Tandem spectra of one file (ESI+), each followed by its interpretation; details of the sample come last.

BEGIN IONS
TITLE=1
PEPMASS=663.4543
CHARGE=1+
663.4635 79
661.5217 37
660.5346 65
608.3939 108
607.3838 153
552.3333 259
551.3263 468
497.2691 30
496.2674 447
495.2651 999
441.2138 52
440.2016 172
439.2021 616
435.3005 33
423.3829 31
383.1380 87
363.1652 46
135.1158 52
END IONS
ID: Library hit: Tris(2,4-di-tert-butylphenyl)phosphate; C42H63O4P; [M+H]+; c1(OP(=O)(Oc2ccc(C(C)(C)C)cc2C(C)(C)C)Oc2ccc(C(C)(C)C)cc2C(C)(C)C)ccc(C(C)(C)C)cc1C(C)(C)C. (Organic acids and derivatives > Organic phosphoric acids and derivatives). Observed at 10.3 min.
Fragment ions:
  552.3333 = C34H49O4P+•
  551.3263 = C34H48O4P+
  495.2651 = C30H40O4P+
  439.2021 = C26H32O4P+

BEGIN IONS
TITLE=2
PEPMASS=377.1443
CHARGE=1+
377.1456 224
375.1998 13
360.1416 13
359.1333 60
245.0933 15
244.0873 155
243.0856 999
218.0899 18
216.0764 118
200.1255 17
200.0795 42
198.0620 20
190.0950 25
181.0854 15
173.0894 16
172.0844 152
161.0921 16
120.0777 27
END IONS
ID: Formula C17H20N4O6, ion [M+H]+. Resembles Riboflavin (Cc1cc2nc3c(=O)[nH]c(=O)nc-3n(CC(O)C(O)C(O)CO)c2cc1C) but not peak for peak; possibly an isomer. Class: Pteridines and derivatives. Observed at 2.7 min.
Fragment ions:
  377.1456 = precursor
  359.1333 = C17H19N4O5+ (H2O lost)
  243.0856 = C11H15O6+

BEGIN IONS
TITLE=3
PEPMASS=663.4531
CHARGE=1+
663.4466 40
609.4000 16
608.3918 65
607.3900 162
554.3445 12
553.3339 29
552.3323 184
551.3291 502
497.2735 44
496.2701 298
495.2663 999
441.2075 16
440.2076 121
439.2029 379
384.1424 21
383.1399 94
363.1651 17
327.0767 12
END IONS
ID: Tris(2,4-di-tert-butylphenyl)phosphate, C42H63O4P, [M+H]+, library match (level 2). SMILES CC(C)(C)c1ccc(OP(=O)(Oc2ccc(C(C)(C)C)cc2C(C)(C)C)Oc2ccc(C(C)(C)C)cc2C(C)(C)C)c(C(C)(C)C)c1 Stereochemistry is not determined. (Organic acids and derivatives / Organic phosphoric acids and derivatives). Observed at 10.3 min.
Fragment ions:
  663.4466 = precursor
  607.3900 = C38H56O4P+ (C4H8 lost)
  551.3291 = C34H48O4P+
  495.2663 = C30H40O4P+
  439.2029 = C26H32O4P+
  383.1399 = C22H24O4P+
  327.0767 = C18H16O4P+

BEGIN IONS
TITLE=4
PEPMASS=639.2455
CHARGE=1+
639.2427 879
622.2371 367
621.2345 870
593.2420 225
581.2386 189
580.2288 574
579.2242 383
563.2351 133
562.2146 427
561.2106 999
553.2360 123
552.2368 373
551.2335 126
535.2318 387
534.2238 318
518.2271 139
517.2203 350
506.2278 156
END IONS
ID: Ion C35H35N4O8+, likely [M+H]+ of C35H34N4O8; structure open. Class: Tetrapyrroles and derivatives. (p = 0.93). Observed at 7.2 min.
Fragment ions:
  639.2427 = precursor
  621.2345 = C35H33N4O7+ (H2O lost)
  593.2420 = C34H33N4O6+ (CH2O2 lost)
  581.2386 = C33H33N4O6+ (C2H2O2 lost)
  580.2288 = C33H32N4O6+•
  579.2242 = C33H31N4O6+ (C2H4O2 lost)
  552.2368 = C34H34NO6+ (CHN3O2 lost)
  534.2238 = C29H32N3O7+
  518.2271 = C29H32N3O6+

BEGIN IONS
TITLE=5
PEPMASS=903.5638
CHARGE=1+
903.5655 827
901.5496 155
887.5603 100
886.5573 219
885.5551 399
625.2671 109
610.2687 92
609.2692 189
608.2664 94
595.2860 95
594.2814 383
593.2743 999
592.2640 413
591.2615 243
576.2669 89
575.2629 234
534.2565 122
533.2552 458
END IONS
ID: Ion C55H75N4O7+, likely [M+H]+ of C55H74N4O7; structure open. Class: Tetrapyrroles and derivatives. (p = 0.94). Observed at 9.5 min.
Fragment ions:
  903.5655 = precursor
  886.5573 = C55H74N4O6+•
  885.5551 = C55H73N4O6+ (H2O lost)
  625.2671 = C35H37N4O7+
  609.2692 = C35H37N4O6+
  608.2664 = C37H38NO7+
  594.2814 = C37H40NO6+
  593.2743 = C35H37N4O5+
  591.2615 = C35H35N4O5+
  575.2629 = C35H35N4O4+

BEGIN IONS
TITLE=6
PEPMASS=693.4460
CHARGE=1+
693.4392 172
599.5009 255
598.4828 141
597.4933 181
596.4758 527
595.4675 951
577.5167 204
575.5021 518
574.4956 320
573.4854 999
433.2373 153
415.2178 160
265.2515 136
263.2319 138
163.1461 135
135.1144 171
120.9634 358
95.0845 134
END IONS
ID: Lipid PA 34:3 (C37H67O8P, [M+Na]+); chains and positions are not fixed. (p = 0.91). Observed at 12.1 min.
Fragment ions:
  693.4392 = precursor
  596.4758 = C37H65NaO4+•
  595.4675 = C37H64NaO4+ (H3PO4 lost)
  573.4854 = C35H66NaO4+
  265.2515 = C18H33O+
  95.0845 = C7H11+

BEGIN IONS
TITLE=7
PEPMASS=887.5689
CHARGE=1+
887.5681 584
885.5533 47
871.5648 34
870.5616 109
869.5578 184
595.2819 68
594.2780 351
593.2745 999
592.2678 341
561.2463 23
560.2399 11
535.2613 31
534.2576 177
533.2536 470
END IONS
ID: Ion C55H75N4O6+, likely [M+H]+ of C55H74N4O6; structure open. Class: Tetrapyrroles and derivatives. (p = 0.98). Observed at 10.2 min.
Fragment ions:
  887.5681 = precursor
  870.5616 = C55H74N4O5+•
  869.5578 = C55H73N4O5+ (H2O lost)
  593.2745 = C35H37N4O5+
  592.2678 = C37H38NO6+
  533.2536 = C33H33N4O3+

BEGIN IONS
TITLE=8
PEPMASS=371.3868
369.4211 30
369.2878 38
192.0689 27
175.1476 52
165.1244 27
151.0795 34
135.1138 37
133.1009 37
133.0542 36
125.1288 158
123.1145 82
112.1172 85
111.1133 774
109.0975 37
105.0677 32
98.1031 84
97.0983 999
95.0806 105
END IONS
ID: No annotation. Observed at 8.6 min.

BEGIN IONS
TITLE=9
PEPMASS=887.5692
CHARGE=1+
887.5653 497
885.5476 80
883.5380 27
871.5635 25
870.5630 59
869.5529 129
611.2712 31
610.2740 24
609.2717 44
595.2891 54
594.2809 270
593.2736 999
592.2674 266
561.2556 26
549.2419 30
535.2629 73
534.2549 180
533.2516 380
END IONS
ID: Ion C55H75N4O6+, likely [M+H]+ of C55H74N4O6; structure open. Class: Tetrapyrroles and derivatives. (p = 0.96). Observed at 10.1 min.
Fragment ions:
  887.5653 = precursor
  869.5529 = C55H73N4O5+ (H2O lost)
  609.2717 = C35H37N4O6+
  595.2891 = C35H39N4O5+
  594.2809 = C35H38N4O5+•
  593.2736 = C35H37N4O5+
  592.2674 = C37H38NO6+

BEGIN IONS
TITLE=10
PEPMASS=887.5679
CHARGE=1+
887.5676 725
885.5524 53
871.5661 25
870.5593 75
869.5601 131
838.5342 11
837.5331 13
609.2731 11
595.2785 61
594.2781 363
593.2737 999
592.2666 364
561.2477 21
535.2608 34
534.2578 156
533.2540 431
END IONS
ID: Ion C55H75N4O6+, likely [M+H]+ of C55H74N4O6; structure open. Class: Tetrapyrroles and derivatives. (p = 0.98). Observed at 10.1 min.
Fragment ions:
  887.5676 = precursor
  869.5601 = C55H73N4O5+ (H2O lost)
  593.2737 = C35H37N4O5+
  592.2666 = C37H38NO6+
  533.2540 = C33H33N4O3+

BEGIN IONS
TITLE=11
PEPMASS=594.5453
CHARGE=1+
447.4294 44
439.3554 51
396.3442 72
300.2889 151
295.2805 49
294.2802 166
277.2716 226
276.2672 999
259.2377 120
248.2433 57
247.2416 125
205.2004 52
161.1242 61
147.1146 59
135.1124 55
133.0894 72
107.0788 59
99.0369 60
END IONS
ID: Ion formula C37H72NO4+; adduct and structure open. (p = 0.95). Observed at 10.0 min.
Fragment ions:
  300.2889 = C18H38NO2+
  294.2802 = C19H36NO+
  276.2672 = C19H34N+
  247.2416 = C18H31+

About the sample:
Sample origin: Atta texana
Mass spectrometer: maXis
Method: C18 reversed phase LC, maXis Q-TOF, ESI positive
Material: fungus garden
Extract: dichloromethane-methanol (2:1)
Setting: fungus garden layer A
Data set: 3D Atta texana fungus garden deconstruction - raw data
Tags: Atta texana, Fungus-growing Atta texana
Repository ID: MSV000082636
